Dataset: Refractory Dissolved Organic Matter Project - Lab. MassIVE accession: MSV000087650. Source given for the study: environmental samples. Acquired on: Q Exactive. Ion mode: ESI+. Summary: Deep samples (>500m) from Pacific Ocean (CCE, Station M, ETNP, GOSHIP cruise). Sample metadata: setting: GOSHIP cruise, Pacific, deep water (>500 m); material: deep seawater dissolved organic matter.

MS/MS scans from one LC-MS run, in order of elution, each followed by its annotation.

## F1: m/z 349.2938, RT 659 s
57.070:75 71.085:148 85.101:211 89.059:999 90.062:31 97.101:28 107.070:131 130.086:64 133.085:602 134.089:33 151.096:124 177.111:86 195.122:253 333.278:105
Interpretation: Likely formula C19H40O5 ([M+H]+, ion C19H41O5+). Class: Organooxygen compounds.
Possible structures for C19H40O5 [M+H]+ (probability): 2-[2-[2-(2-undecoxyethoxy)ethoxy]ethoxy]ethanol, CCCCCCCCCCCOCCOCCOCCOCCO: 0.30; 2-[2-[2-[2-(3-methyldecoxy)ethoxy]ethoxy]ethoxy]ethanol, CCCCCCCC(C)CCOCCOCCOCCOCCO: 0.06; 2-[2-[2-[2-(2-methyldecoxy)ethoxy]ethoxy]ethoxy]ethanol, CCCCCCCCC(C)COCCOCCOCCOCCO: 0.05; 2-[2-[2-[2-(9-methyldecoxy)ethoxy]ethoxy]ethoxy]ethanol, CC(C)CCCCCCCCOCCOCCOCCOCCO: 0.04; 2-[2-[2-[2-(4-methyldecoxy)ethoxy]ethoxy]ethoxy]ethanol, CCCCCCC(C)CCCOCCOCCOCCOCCO: 0.03; other: 0.52
Peak formulas, by exact mass: 57.070 C4H9+; 71.085 C5H11+; 85.101 C6H13+; 107.070 C4H11O3+; 151.096 C6H15O4+; 195.122 C8H19O5+

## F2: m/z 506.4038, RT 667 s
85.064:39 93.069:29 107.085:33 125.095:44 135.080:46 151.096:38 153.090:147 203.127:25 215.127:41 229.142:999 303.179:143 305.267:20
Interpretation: Likely formula C27H52O7 ([M+NH4]+, ion C27H56NO7+).
Peak formulas, by exact mass: 125.095 C8H13O+; 135.080 C9H11O+; 153.090 C9H13O2+; 215.127 C11H19O4+; 229.142 C12H21O4+

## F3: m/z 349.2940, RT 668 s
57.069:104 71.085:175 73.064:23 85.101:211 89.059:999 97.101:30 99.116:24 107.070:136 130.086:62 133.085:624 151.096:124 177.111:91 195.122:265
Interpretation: Likely formula C19H40O5 ([M+H]+, ion C19H41O5+). Class: Organooxygen compounds.
Possible structures for C19H40O5 [M+H]+ (probability): 2-[2-[2-(2-undecoxyethoxy)ethoxy]ethoxy]ethanol, CCCCCCCCCCCOCCOCCOCCOCCO: 0.30; 2-[2-[2-[2-(3-methyldecoxy)ethoxy]ethoxy]ethoxy]ethanol, CCCCCCCC(C)CCOCCOCCOCCOCCO: 0.06; 2-[2-[2-[2-(2-methyldecoxy)ethoxy]ethoxy]ethoxy]ethanol, CCCCCCCCC(C)COCCOCCOCCOCCO: 0.05; 2-[2-[2-[2-(9-methyldecoxy)ethoxy]ethoxy]ethoxy]ethanol, CC(C)CCCCCCCCOCCOCCOCCOCCO: 0.04; 2-[2-[2-[2-(4-methyldecoxy)ethoxy]ethoxy]ethoxy]ethanol, CCCCCCC(C)CCCOCCOCCOCCOCCO: 0.03; other: 0.52
Peak formulas, by exact mass: 57.069 C4H9+; 71.085 C5H11+; 85.101 C6H13+; 107.070 C4H11O3+; 151.096 C6H15O4+; 195.122 C8H19O5+

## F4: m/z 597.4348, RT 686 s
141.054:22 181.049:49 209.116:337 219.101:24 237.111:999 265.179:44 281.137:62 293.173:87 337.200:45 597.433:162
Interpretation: Ion formula probably C34H61O8+.
Peak formulas, by exact mass: 181.049 C9H9O4+; 209.116 C12H17O3+; 237.111 C13H17O4+; 265.179 C16H25O3+; 281.137 C15H21O5+; 293.173 C17H25O4+; 337.200 C19H29O5+; 597.433 C34H61O8+ (precursor)

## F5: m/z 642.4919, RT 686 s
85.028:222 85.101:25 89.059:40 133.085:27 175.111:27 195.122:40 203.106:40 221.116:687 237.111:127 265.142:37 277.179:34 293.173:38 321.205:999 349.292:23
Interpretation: Ion formula probably C36H68NO8+.
Peak formulas, by exact mass: 85.028 C4H5O2+; 221.116 C13H17O3+; 237.111 C13H17O4+; 321.205 C19H29O4+

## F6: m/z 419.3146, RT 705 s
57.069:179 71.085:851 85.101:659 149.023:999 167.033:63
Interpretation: Level 4: C26H42O4 | [M+H]+.
Peak formulas, by exact mass: 57.069 C4H9+; 71.085 C5H11+; 85.101 C6H13+; 149.023 C8H5O3+; 167.033 C8H7O4+

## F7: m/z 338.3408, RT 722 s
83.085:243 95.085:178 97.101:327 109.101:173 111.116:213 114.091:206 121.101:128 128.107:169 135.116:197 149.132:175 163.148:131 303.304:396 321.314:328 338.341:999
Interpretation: Likely formula C22H43NO ([M+H]+, ion C22H44NO+). Class: Fatty Acyls.
Peak formulas, by exact mass: 83.085 C6H11+; 95.085 C7H11+; 97.101 C7H13+; 109.101 C8H13+; 111.116 C8H15+; 114.091 C6H12NO+; 121.101 C9H13+; 128.107 C7H14NO+; 135.116 C10H15+; 149.132 C11H17+; 163.148 C12H19+; 303.304 C22H39+; 321.314 C22H41O+; 338.341 C22H44NO+ (precursor)

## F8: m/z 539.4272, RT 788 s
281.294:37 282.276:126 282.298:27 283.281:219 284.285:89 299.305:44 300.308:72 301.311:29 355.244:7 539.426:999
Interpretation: Unassigned.

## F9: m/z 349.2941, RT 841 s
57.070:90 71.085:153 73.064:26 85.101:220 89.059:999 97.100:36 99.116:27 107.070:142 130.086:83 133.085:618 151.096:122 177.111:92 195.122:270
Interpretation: Likely formula C19H40O5 ([M+H]+, ion C19H41O5+). Class: Organooxygen compounds.
Possible structures for C19H40O5 [M+H]+ (probability): 2-[2-[2-(2-undecoxyethoxy)ethoxy]ethoxy]ethanol, CCCCCCCCCCCOCCOCCOCCOCCO: 0.30; 2-[2-[2-[2-(3-methyldecoxy)ethoxy]ethoxy]ethoxy]ethanol, CCCCCCCC(C)CCOCCOCCOCCOCCO: 0.06; 2-[2-[2-[2-(2-methyldecoxy)ethoxy]ethoxy]ethoxy]ethanol, CCCCCCCCC(C)COCCOCCOCCOCCO: 0.05; 2-[2-[2-[2-(9-methyldecoxy)ethoxy]ethoxy]ethoxy]ethanol, CC(C)CCCCCCCCOCCOCCOCCOCCO: 0.04; 2-[2-[2-[2-(4-methyldecoxy)ethoxy]ethoxy]ethoxy]ethanol, CCCCCCC(C)CCCOCCOCCOCCOCCO: 0.03; other: 0.52
Peak formulas, by exact mass: 57.070 C4H9+; 71.085 C5H11+; 85.101 C6H13+; 107.070 C4H11O3+; 151.096 C6H15O4+; 195.122 C8H19O5+

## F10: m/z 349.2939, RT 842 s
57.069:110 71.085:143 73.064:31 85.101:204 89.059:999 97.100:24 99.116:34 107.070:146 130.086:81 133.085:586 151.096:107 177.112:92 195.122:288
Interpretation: Likely formula C19H40O5 ([M+H]+, ion C19H41O5+). Class: Organooxygen compounds.
Possible structures for C19H40O5 [M+H]+ (probability): 2-[2-[2-(2-undecoxyethoxy)ethoxy]ethoxy]ethanol, CCCCCCCCCCCOCCOCCOCCOCCO: 0.30; 2-[2-[2-[2-(3-methyldecoxy)ethoxy]ethoxy]ethoxy]ethanol, CCCCCCCC(C)CCOCCOCCOCCOCCO: 0.06; 2-[2-[2-[2-(2-methyldecoxy)ethoxy]ethoxy]ethoxy]ethanol, CCCCCCCCC(C)COCCOCCOCCOCCO: 0.05; 2-[2-[2-[2-(9-methyldecoxy)ethoxy]ethoxy]ethoxy]ethanol, CC(C)CCCCCCCCOCCOCCOCCOCCO: 0.04; 2-[2-[2-[2-(4-methyldecoxy)ethoxy]ethoxy]ethoxy]ethanol, CCCCCCC(C)CCCOCCOCCOCCOCCO: 0.03; other: 0.52
Peak formulas, by exact mass: 57.069 C4H9+; 71.085 C5H11+; 85.101 C6H13+; 107.070 C4H11O3+; 151.096 C6H15O4+; 195.122 C8H19O5+

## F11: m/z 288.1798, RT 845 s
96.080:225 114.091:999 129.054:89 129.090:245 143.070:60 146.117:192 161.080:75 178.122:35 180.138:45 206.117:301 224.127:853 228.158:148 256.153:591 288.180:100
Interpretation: Likely formula C14H25NO5 ([M+H]+, ion C14H26NO5+).
Possible structures for C14H25NO5 [M+H]+ (probability): COC(=O)CCCCCNC(=O)CCCCCC(=O)O (in silico): 0.10; COC(=O)CCCCCNC(=O)CCCCC(=O)OC (in silico): 0.05; other: 0.85
Peak formulas, by exact mass: 96.080 C6H10N+; 114.091 C6H12NO+; 129.054 C6H9O3+; 129.090 C7H13O2+; 143.070 C7H11O3+; 146.117 C7H16NO2+; 161.080 C7H13O4+; 180.138 C11H18NO+; 206.117 C12H16NO2+; 224.127 C12H18NO3+; 228.158 C12H22NO3+; 256.153 C13H22NO4+; 288.180 C14H26NO5+ (precursor)

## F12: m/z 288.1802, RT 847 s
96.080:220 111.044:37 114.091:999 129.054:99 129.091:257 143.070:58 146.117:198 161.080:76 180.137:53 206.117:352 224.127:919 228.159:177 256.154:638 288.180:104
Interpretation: Likely formula C14H25NO5 ([M+H]+, ion C14H26NO5+).
Possible structures for C14H25NO5 [M+H]+ (probability): COC(=O)CCCCCNC(=O)CCCCCC(=O)O (in silico): 0.10; COC(=O)CCCCCNC(=O)CCCCC(=O)OC (in silico): 0.05; other: 0.85
Peak formulas, by exact mass: 96.080 C6H10N+; 114.091 C6H12NO+; 129.054 C6H9O3+; 129.091 C7H13O2+; 143.070 C7H11O3+; 146.117 C7H16NO2+; 161.080 C7H13O4+; 180.137 C11H18NO+; 206.117 C12H16NO2+; 224.127 C12H18NO3+; 228.159 C12H22NO3+; 256.154 C13H22NO4+; 288.180 C14H26NO5+ (precursor)

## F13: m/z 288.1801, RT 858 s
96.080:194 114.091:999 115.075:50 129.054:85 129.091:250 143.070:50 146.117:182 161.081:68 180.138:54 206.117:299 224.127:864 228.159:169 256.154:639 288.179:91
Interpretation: Likely formula C14H25NO5 ([M+H]+, ion C14H26NO5+). Class: Fatty Acyls.
Possible structures for C14H25NO5 [M+H]+ (probability): COC(=O)CCCCCNC(=O)CCCCCC(=O)O (in silico): 0.10; COC(=O)CCCCCNC(=O)CCCCC(=O)OC (in silico): 0.05; other: 0.85
Peak formulas, by exact mass: 96.080 C6H10N+; 114.091 C6H12NO+; 115.075 C6H11O2+; 129.054 C6H9O3+; 129.091 C7H13O2+; 143.070 C7H11O3+; 146.117 C7H16NO2+; 161.081 C7H13O4+; 180.138 C11H18NO+; 206.117 C12H16NO2+; 224.127 C12H18NO3+; 228.159 C12H22NO3+; 256.154 C13H22NO4+; 288.179 C14H26NO5+ (precursor)

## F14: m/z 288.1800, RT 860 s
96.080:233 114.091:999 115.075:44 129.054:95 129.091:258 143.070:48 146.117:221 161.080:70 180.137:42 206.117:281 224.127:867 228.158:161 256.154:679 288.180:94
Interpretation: Likely formula C14H25NO5 ([M+H]+, ion C14H26NO5+). Class: Fatty Acyls.
Possible structures for C14H25NO5 [M+H]+ (probability): COC(=O)CCCCCNC(=O)CCCCCC(=O)O (in silico): 0.10; COC(=O)CCCCCNC(=O)CCCCC(=O)OC (in silico): 0.05; other: 0.85
Peak formulas, by exact mass: 96.080 C6H10N+; 114.091 C6H12NO+; 115.075 C6H11O2+; 129.054 C6H9O3+; 129.091 C7H13O2+; 143.070 C7H11O3+; 146.117 C7H16NO2+; 161.080 C7H13O4+; 180.137 C11H18NO+; 206.117 C12H16NO2+; 224.127 C12H18NO3+; 228.158 C12H22NO3+; 256.154 C13H22NO4+; 288.180 C14H26NO5+ (precursor)

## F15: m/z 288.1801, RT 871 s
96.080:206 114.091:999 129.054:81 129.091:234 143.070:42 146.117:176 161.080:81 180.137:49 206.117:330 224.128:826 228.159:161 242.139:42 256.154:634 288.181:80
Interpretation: Likely formula C14H25NO5 ([M+H]+, ion C14H26NO5+). Class: Fatty Acyls.
Possible structures for C14H25NO5 [M+H]+ (probability): COC(=O)CCCCCNC(=O)CCCCCC(=O)O (in silico): 0.10; COC(=O)CCCCCNC(=O)CCCCC(=O)OC (in silico): 0.05; other: 0.85
Peak formulas, by exact mass: 96.080 C6H10N+; 114.091 C6H12NO+; 129.054 C6H9O3+; 129.091 C7H13O2+; 143.070 C7H11O3+; 146.117 C7H16NO2+; 161.080 C7H13O4+; 180.137 C11H18NO+; 206.117 C12H16NO2+; 224.128 C12H18NO3+; 228.159 C12H22NO3+; 256.154 C13H22NO4+; 288.181 C14H26NO5+ (precursor)

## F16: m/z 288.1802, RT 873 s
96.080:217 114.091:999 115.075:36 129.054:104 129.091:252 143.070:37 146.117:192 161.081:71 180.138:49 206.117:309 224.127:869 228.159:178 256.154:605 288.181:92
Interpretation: Likely formula C14H25NO5 ([M+H]+, ion C14H26NO5+). Class: Fatty Acyls.
Possible structures for C14H25NO5 [M+H]+ (probability): COC(=O)CCCCCNC(=O)CCCCCC(=O)O (in silico): 0.10; COC(=O)CCCCCNC(=O)CCCCC(=O)OC (in silico): 0.05; other: 0.85
Peak formulas, by exact mass: 96.080 C6H10N+; 114.091 C6H12NO+; 129.054 C6H9O3+; 129.091 C7H13O2+; 146.117 C7H16NO2+; 161.081 C7H13O4+; 180.138 C11H18NO+; 206.117 C12H16NO2+; 224.127 C12H18NO3+; 228.159 C12H22NO3+; 256.154 C13H22NO4+; 288.181 C14H26NO5+ (precursor)

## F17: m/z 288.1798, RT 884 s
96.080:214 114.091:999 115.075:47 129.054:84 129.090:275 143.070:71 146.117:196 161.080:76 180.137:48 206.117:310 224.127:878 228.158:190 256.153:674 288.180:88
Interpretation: The ion is C14H26NO5+. Class: Fatty Acyls.
Peak formulas, by exact mass: 96.080 C6H10N+; 114.091 C6H12NO+; 115.075 C6H11O2+; 129.054 C6H9O3+; 129.090 C7H13O2+; 143.070 C7H11O3+; 146.117 C7H16NO2+; 161.080 C7H13O4+; 180.137 C11H18NO+; 206.117 C12H16NO2+; 224.127 C12H18NO3+; 228.158 C12H22NO3+; 256.153 C13H22NO4+; 288.180 C14H26NO5+ (precursor)

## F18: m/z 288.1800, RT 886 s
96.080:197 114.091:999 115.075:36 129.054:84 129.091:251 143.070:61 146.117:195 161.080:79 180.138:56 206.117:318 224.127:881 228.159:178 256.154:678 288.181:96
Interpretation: Likely formula C14H25NO5 ([M+H]+, ion C14H26NO5+). Class: Fatty Acyls.
Possible structures for C14H25NO5 [M+H]+ (probability): COC(=O)CCCCCNC(=O)CCCCCC(=O)O (in silico): 0.10; COC(=O)CCCCCNC(=O)CCCCC(=O)OC (in silico): 0.05; other: 0.85
Peak formulas, by exact mass: 96.080 C6H10N+; 114.091 C6H12NO+; 129.054 C6H9O3+; 129.091 C7H13O2+; 143.070 C7H11O3+; 146.117 C7H16NO2+; 161.080 C7H13O4+; 180.138 C11H18NO+; 206.117 C12H16NO2+; 224.127 C12H18NO3+; 228.159 C12H22NO3+; 256.154 C13H22NO4+; 288.181 C14H26NO5+ (precursor)

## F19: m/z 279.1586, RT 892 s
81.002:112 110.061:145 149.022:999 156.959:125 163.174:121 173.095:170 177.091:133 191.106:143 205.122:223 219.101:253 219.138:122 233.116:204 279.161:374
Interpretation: Likely formula C16H22O4 ([M+H]+, ion C16H23O4+). Class: Benzene and substituted derivatives.
Possible structures for C16H22O4 [M+H]+ (probability): Dibutyl phthalate, CCCCOC(=O)c1ccccc1C(=O)OCCCC: 0.07; ethyl 3-[4-(3-ethoxy-3-oxopropyl)phenyl]propanoate, CCOC(=O)CCc1ccc(CCC(=O)OCC)cc1: 0.03; other: 0.90
Peak formulas, by exact mass: 149.022 C8H5O3+; 173.095 C12H13O+; 177.091 C11H13O2+; 191.106 C12H15O2+; 205.122 C13H17O2+; 219.101 C13H15O3+; 219.138 C14H19O2+; 233.116 C14H17O3+; 279.161 C16H23O4+ (precursor)

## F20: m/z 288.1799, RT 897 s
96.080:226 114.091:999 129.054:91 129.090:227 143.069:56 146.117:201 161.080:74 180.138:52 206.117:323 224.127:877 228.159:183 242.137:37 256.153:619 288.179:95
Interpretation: Likely formula C14H25NO5 ([M+H]+, ion C14H26NO5+). Class: Fatty Acyls.
Possible structures for C14H25NO5 [M+H]+ (probability): COC(=O)CCCCCNC(=O)CCCCCC(=O)O (in silico): 0.10; COC(=O)CCCCCNC(=O)CCCCC(=O)OC (in silico): 0.05; other: 0.85
Peak formulas, by exact mass: 96.080 C6H10N+; 114.091 C6H12NO+; 129.054 C6H9O3+; 129.090 C7H13O2+; 143.069 C7H11O3+; 146.117 C7H16NO2+; 161.080 C7H13O4+; 180.138 C11H18NO+; 206.117 C12H16NO2+; 224.127 C12H18NO3+; 228.159 C12H22NO3+; 256.153 C13H22NO4+; 288.179 C14H26NO5+ (precursor)

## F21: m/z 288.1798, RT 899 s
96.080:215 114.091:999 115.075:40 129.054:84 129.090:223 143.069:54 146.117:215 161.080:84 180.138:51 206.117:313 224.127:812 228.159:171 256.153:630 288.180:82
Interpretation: Likely formula C14H25NO5 ([M+H]+, ion C14H26NO5+). Class: Fatty Acyls.
Possible structures for C14H25NO5 [M+H]+ (probability): COC(=O)CCCCCNC(=O)CCCCCC(=O)O (in silico): 0.10; COC(=O)CCCCCNC(=O)CCCCC(=O)OC (in silico): 0.05; other: 0.85
Peak formulas, by exact mass: 96.080 C6H10N+; 114.091 C6H12NO+; 129.054 C6H9O3+; 129.090 C7H13O2+; 143.069 C7H11O3+; 146.117 C7H16NO2+; 161.080 C7H13O4+; 180.138 C11H18NO+; 206.117 C12H16NO2+; 224.127 C12H18NO3+; 228.159 C12H22NO3+; 256.153 C13H22NO4+; 288.180 C14H26NO5+ (precursor)

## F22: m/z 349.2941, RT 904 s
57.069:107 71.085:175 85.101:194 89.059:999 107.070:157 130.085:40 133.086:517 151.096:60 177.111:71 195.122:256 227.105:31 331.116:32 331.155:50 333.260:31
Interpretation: Likely formula C19H40O5 ([M+H]+, ion C19H41O5+). Class: Organooxygen compounds.
Possible structures for C19H40O5 [M+H]+ (probability): 2-[2-[2-(2-undecoxyethoxy)ethoxy]ethoxy]ethanol, CCCCCCCCCCCOCCOCCOCCOCCO: 0.30; 2-[2-[2-[2-(3-methyldecoxy)ethoxy]ethoxy]ethoxy]ethanol, CCCCCCCC(C)CCOCCOCCOCCOCCO: 0.06; 2-[2-[2-[2-(2-methyldecoxy)ethoxy]ethoxy]ethoxy]ethanol, CCCCCCCCC(C)COCCOCCOCCOCCO: 0.05; 2-[2-[2-[2-(9-methyldecoxy)ethoxy]ethoxy]ethoxy]ethanol, CC(C)CCCCCCCCOCCOCCOCCOCCO: 0.04; 2-[2-[2-[2-(4-methyldecoxy)ethoxy]ethoxy]ethoxy]ethanol, CCCCCCC(C)CCCOCCOCCOCCOCCO: 0.03; other: 0.52
Peak formulas, by exact mass: 57.069 C4H9+; 71.085 C5H11+; 85.101 C6H13+; 107.070 C4H11O3+; 151.096 C6H15O4+; 195.122 C8H19O5+

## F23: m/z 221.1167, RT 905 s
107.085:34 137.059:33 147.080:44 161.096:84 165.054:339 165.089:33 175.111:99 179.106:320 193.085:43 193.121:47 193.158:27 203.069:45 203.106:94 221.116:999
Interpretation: The ion is C13H17O3+.
Peak formulas, by exact mass: 107.085 C8H11+; 137.059 C8H9O2+; 147.080 C10H11O+; 161.096 C11H13O+; 165.054 C9H9O3+; 175.111 C12H15O+; 179.106 C11H15O2+; 193.085 C11H13O3+; 193.121 C12H17O2+; 203.106 C13H15O2+; 221.116 C13H17O3+ (precursor)

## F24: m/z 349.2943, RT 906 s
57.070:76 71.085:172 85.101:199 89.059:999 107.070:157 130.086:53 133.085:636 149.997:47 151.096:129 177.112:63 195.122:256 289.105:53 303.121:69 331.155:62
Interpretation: Likely formula C19H40O5 ([M+H]+, ion C19H41O5+). Class: Organooxygen compounds.
Possible structures for C19H40O5 [M+H]+ (probability): 2-[2-[2-(2-undecoxyethoxy)ethoxy]ethoxy]ethanol, CCCCCCCCCCCOCCOCCOCCOCCO: 0.51; other: 0.49
Peak formulas, by exact mass: 57.070 C4H9+; 71.085 C5H11+; 85.101 C6H13+; 107.070 C4H11O3+; 151.096 C6H15O4+; 195.122 C8H19O5+

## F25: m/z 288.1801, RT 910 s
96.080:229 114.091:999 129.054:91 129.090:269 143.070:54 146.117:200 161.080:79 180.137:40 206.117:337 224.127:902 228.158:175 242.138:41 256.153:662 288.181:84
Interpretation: Likely formula C14H25NO5 ([M+H]+, ion C14H26NO5+). Class: Fatty Acyls.
Possible structures for C14H25NO5 [M+H]+ (probability): COC(=O)CCCCCNC(=O)CCCCCC(=O)O (in silico): 0.10; COC(=O)CCCCCNC(=O)CCCCC(=O)OC (in silico): 0.05; other: 0.85
Peak formulas, by exact mass: 96.080 C6H10N+; 114.091 C6H12NO+; 129.054 C6H9O3+; 129.090 C7H13O2+; 143.070 C7H11O3+; 146.117 C7H16NO2+; 161.080 C7H13O4+; 206.117 C12H16NO2+; 224.127 C12H18NO3+; 228.158 C12H22NO3+; 242.138 C12H20NO4+; 256.153 C13H22NO4+; 288.181 C14H26NO5+ (precursor)

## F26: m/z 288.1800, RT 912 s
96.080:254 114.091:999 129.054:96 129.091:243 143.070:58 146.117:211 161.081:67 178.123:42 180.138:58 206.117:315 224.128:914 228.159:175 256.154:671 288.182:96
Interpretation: Likely formula C14H25NO5 ([M+H]+, ion C14H26NO5+). Class: Fatty Acyls.
Possible structures for C14H25NO5 [M+H]+ (probability): COC(=O)CCCCCNC(=O)CCCCCC(=O)O (in silico): 0.10; COC(=O)CCCCCNC(=O)CCCCC(=O)OC (in silico): 0.05; other: 0.85
Peak formulas, by exact mass: 96.080 C6H10N+; 114.091 C6H12NO+; 129.054 C6H9O3+; 129.091 C7H13O2+; 143.070 C7H11O3+; 146.117 C7H16NO2+; 161.081 C7H13O4+; 178.123 C11H16NO+; 180.138 C11H18NO+; 206.117 C12H16NO2+; 224.128 C12H18NO3+; 256.154 C13H22NO4+; 288.182 C14H26NO5+ (precursor)

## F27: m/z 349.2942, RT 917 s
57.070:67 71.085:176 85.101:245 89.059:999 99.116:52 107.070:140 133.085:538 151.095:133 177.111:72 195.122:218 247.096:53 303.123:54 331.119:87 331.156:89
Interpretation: Likely formula C19H40O5 ([M+H]+, ion C19H41O5+). Class: Organooxygen compounds.
Possible structures for C19H40O5 [M+H]+ (probability): 2-[2-[2-(2-undecoxyethoxy)ethoxy]ethoxy]ethanol, CCCCCCCCCCCOCCOCCOCCOCCO: 0.30; 2-[2-[2-[2-(3-methyldecoxy)ethoxy]ethoxy]ethoxy]ethanol, CCCCCCCC(C)CCOCCOCCOCCOCCO: 0.06; 2-[2-[2-[2-(2-methyldecoxy)ethoxy]ethoxy]ethoxy]ethanol, CCCCCCCCC(C)COCCOCCOCCOCCO: 0.05; 2-[2-[2-[2-(9-methyldecoxy)ethoxy]ethoxy]ethoxy]ethanol, CC(C)CCCCCCCCOCCOCCOCCOCCO: 0.04; 2-[2-[2-[2-(4-methyldecoxy)ethoxy]ethoxy]ethoxy]ethanol, CCCCCCC(C)CCCOCCOCCOCCOCCO: 0.03; other: 0.52
Peak formulas, by exact mass: 57.070 C4H9+; 71.085 C5H11+; 85.101 C6H13+; 99.116 C7H15+; 107.070 C4H11O3+; 151.095 C6H15O4+; 195.122 C8H19O5+

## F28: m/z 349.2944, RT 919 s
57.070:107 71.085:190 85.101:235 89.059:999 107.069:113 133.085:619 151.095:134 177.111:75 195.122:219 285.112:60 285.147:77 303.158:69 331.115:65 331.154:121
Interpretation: Likely formula C19H40O5 ([M+H]+, ion C19H41O5+). Class: Organooxygen compounds.
Possible structures for C19H40O5 [M+H]+ (probability): 2-[2-[2-(2-undecoxyethoxy)ethoxy]ethoxy]ethanol, CCCCCCCCCCCOCCOCCOCCOCCO: 0.50; other: 0.50
Peak formulas, by exact mass: 57.070 C4H9+; 71.085 C5H11+; 85.101 C6H13+; 107.069 C4H11O3+; 151.095 C6H15O4+; 195.122 C8H19O5+

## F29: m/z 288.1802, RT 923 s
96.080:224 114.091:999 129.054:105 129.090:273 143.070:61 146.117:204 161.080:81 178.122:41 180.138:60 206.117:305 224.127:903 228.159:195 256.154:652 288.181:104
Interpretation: Likely formula C14H25NO5 ([M+H]+, ion C14H26NO5+). Class: Fatty Acyls.
Possible structures for C14H25NO5 [M+H]+ (probability): COC(=O)CCCCCNC(=O)CCCCCC(=O)O (in silico): 0.10; COC(=O)CCCCCNC(=O)CCCCC(=O)OC (in silico): 0.05; other: 0.85
Peak formulas, by exact mass: 96.080 C6H10N+; 114.091 C6H12NO+; 129.054 C6H9O3+; 129.090 C7H13O2+; 143.070 C7H11O3+; 146.117 C7H16NO2+; 161.080 C7H13O4+; 178.122 C11H16NO+; 180.138 C11H18NO+; 206.117 C12H16NO2+; 224.127 C12H18NO3+; 228.159 C12H22NO3+; 256.154 C13H22NO4+; 288.181 C14H26NO5+ (precursor)

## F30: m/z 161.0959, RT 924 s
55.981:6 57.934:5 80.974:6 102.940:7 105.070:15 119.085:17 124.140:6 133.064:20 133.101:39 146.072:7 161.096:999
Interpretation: The ion is C11H13O+.
Peak formulas, by exact mass: 105.070 C8H9+; 119.085 C9H11+; 133.064 C9H9O+; 133.101 C10H13+; 146.072 C10H10O+•; 161.096 C11H13O+ (precursor)

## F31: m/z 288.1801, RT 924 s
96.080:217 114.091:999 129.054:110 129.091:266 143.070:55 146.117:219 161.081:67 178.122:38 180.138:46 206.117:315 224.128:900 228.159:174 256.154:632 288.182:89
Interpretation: Likely formula C14H25NO5 ([M+H]+, ion C14H26NO5+). Class: Fatty Acyls.
Possible structures for C14H25NO5 [M+H]+ (probability): COC(=O)CCCCCNC(=O)CCCCCC(=O)O (in silico): 0.10; COC(=O)CCCCCNC(=O)CCCCC(=O)OC (in silico): 0.05; other: 0.85
Peak formulas, by exact mass: 96.080 C6H10N+; 114.091 C6H12NO+; 129.054 C6H9O3+; 129.091 C7H13O2+; 143.070 C7H11O3+; 146.117 C7H16NO2+; 161.081 C7H13O4+; 180.138 C11H18NO+; 206.117 C12H16NO2+; 224.128 C12H18NO3+; 228.159 C12H22NO3+; 256.154 C13H22NO4+; 288.182 C14H26NO5+ (precursor)

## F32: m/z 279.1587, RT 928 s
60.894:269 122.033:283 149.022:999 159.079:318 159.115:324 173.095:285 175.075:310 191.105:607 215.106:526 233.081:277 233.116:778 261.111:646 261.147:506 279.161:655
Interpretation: The ion is C16H23O4+.
Peak formulas, by exact mass: 149.022 C8H5O3+; 159.079 C11H11O+; 159.115 C12H15+; 173.095 C12H13O+; 175.075 C11H11O2+; 191.105 C12H15O2+; 215.106 C14H15O2+; 233.116 C14H17O3+; 261.147 C16H21O3+; 279.161 C16H23O4+ (precursor)

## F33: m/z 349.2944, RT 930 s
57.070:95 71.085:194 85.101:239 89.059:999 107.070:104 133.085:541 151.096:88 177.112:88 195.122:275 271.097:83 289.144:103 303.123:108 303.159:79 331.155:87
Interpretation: Likely formula C19H40O5 ([M+H]+, ion C19H41O5+). Class: Organooxygen compounds.
Possible structures for C19H40O5 [M+H]+ (probability): 2-[2-[2-(2-undecoxyethoxy)ethoxy]ethoxy]ethanol, CCCCCCCCCCCOCCOCCOCCOCCO: 0.50; other: 0.50
Peak formulas, by exact mass: 57.070 C4H9+; 71.085 C5H11+; 85.101 C6H13+; 107.070 C4H11O3+; 151.096 C6H15O4+; 195.122 C8H19O5+
